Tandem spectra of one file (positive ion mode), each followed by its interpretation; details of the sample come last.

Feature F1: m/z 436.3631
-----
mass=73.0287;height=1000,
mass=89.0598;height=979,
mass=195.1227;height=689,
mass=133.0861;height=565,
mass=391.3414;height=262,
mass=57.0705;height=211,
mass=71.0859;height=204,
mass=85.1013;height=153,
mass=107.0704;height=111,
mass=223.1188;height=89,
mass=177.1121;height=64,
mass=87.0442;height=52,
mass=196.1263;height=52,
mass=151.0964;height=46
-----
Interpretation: C23H50NO6+; most likely C23H46O6 as [M+NH4]+. No structure assigned. Likely class: Carboxylic acids and derivatives. Confidence 0.90. It comes off at 5.8 min.
Ranked candidates for C23H46O6 [M+NH4]+: 0.21 CCCCCCCCCCCCCCOCCOCCOCCOCCOC=O (in silico); 0.79 not listed
Fragment ions: 57.0705 = C4H9+; 71.0859 = C5H11+; 73.0287 = C3H5O2+; 85.1013 = C6H13+; 87.0442 = C4H7O2+; 107.0704 = C4H11O3+; 151.0964 = C6H15O4+; 195.1227 = C8H19O5+; 223.1188 = C9H19O6+; 391.3414 = C22H47O5+ (CH3NO lost)

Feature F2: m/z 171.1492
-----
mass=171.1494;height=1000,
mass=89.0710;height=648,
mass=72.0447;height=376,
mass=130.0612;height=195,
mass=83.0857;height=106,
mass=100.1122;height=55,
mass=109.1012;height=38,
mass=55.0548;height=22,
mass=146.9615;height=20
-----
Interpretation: C9H19N2O+; most likely C9H18N2O as [M+H]+. No structure assigned. Confidence 0.92. It comes off at 5.8 min.
Fragment ions: 72.0447 = C3H6NO+ (C6H13N lost); 83.0857 = C6H11+ (C3H8N2O lost); 89.0710 = C3H9N2O+ (C6H10 lost); 100.1122 = C6H14N+ (C3H5NO lost); 109.1012 = C8H13+ (CH6N2O lost); 171.1494 = precursor

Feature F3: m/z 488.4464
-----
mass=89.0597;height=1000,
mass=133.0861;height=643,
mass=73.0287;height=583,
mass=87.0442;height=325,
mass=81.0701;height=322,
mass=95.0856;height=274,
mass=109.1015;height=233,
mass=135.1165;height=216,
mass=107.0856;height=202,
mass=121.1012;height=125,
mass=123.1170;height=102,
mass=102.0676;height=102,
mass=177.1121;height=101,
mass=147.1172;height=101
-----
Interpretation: C32H58NO2+; most likely C32H54O2 as [M+NH4]+. No structure assigned. Confidence 0.95. It comes off at 5.8 min.
Fragment ions: 73.0287 = C3H5O2+; 81.0701 = C6H9+; 87.0442 = C4H7O2+; 95.0856 = C7H11+; 107.0856 = C8H11+; 109.1015 = C8H13+; 121.1012 = C9H13+; 123.1170 = C9H15+; 135.1165 = C10H15+; 147.1172 = C11H15+

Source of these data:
Sample origin: Rattus norvegicus
Acquired on: Q Exactive
Material: feces
Project: ONR RatStudy
Repository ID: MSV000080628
